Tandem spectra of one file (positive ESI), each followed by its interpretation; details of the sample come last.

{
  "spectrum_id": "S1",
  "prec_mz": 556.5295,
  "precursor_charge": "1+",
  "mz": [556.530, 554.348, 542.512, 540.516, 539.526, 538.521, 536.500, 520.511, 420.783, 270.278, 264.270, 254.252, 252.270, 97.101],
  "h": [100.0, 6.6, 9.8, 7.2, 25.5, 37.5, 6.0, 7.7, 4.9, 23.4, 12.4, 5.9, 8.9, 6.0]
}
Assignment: Tentative composition C34H70NO4+. Estimated probability 0.63. Retention 9.1 min.
Annotated peaks: 97.101 C7H13+; 252.270 C17H34N+; 254.252 C16H32NO+; 264.270 C18H34N+; 270.278 C17H36NO+; 520.511 C34H66NO2+ loss of 2 H2O; 538.521 C34H68NO3+ loss of H2O; 542.512 C33H68NO4+ loss of CH2; 556.530 precursor

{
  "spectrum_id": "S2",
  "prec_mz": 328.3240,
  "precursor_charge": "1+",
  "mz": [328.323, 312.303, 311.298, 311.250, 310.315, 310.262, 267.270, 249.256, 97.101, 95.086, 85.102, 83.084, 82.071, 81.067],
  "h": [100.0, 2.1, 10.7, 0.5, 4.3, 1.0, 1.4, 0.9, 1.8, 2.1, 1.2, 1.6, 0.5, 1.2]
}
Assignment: The ion is C20H42NO2+. Class: Organonitrogen compounds. Estimated probability 0.98. Retention 7.3 min.
Annotated peaks: 83.084 C6H11+; 85.102 C6H13+; 95.086 C7H11+; 97.101 C7H13+; 267.270 C18H35O+ loss of C2H7NO; 311.298 C20H39O2+ loss of NH3; 328.323 precursor

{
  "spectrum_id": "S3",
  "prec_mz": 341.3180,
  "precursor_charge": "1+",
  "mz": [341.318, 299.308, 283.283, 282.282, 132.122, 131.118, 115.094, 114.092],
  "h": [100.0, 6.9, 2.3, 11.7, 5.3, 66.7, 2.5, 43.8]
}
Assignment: C20H41N2O2+; most likely C20H40N2O2 as [M+H]+. No structure assigned. Estimated probability 0.98. Retention 6.0 min.
Candidates for C20H40N2O2 [M+H]+, with the chance of each: 0.09 N-Acetyl-Myristoyl-Putrescine, CCCCCCCCCCCCCC(=O)NCCCCNC(C)=O (in silico); 0.91 something else
Annotated peaks: 114.092 C6H12NO+; 131.118 C6H15N2O+; 282.282 C18H36NO+ loss of C2H5NO; 299.308 C18H39N2O+ loss of C2H2O; 341.318 precursor

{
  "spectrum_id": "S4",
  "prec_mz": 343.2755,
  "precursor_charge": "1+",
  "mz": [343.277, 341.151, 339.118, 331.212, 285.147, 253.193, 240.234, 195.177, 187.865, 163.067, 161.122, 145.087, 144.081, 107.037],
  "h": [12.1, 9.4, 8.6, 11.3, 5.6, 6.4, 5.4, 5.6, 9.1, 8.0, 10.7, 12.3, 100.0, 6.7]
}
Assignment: C22H35N2O+; most likely C22H34N2O as [M+H]+. No structure assigned. Class: Indoles and derivatives. Estimated probability 0.97. Retention 6.5 min.
Candidates for C22H34N2O [M+H]+, with the chance of each: 0.09 tryptamine-C12:0, CCCCCCCCCCCC(=O)NCCc1c[nH]c2ccccc12 (in silico); 0.91 something else
Annotated peaks: 144.081 C10H10N+; 240.234 C15H30NO+; 343.277 precursor

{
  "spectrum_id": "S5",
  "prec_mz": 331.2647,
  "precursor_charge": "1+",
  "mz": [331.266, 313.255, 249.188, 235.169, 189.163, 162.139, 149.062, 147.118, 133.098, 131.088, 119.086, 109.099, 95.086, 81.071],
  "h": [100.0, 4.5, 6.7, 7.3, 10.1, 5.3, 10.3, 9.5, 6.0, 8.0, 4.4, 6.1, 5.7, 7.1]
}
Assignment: The ion is C22H35O2+. Estimated probability 0.99. Retention 7.2 min.
Annotated peaks: 81.071 C6H9+; 95.086 C7H11+; 119.086 C9H11+; 131.088 C10H11+; 147.118 C11H15+; 149.062 C9H9O2+; 189.163 C14H21+; 235.169 C15H23O2+ loss of C7H12; 249.188 C16H25O2+ loss of C6H10; 313.255 C22H33O+ loss of H2O; 331.266 precursor

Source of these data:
Species: Homo sapiens
Mass spectrometer: impact
Extract: ethanol-water (9:1)
Method: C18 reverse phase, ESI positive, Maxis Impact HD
Material: feces
Clinical group: healthy
Time: day 12
Data set: Malawi Legume Study
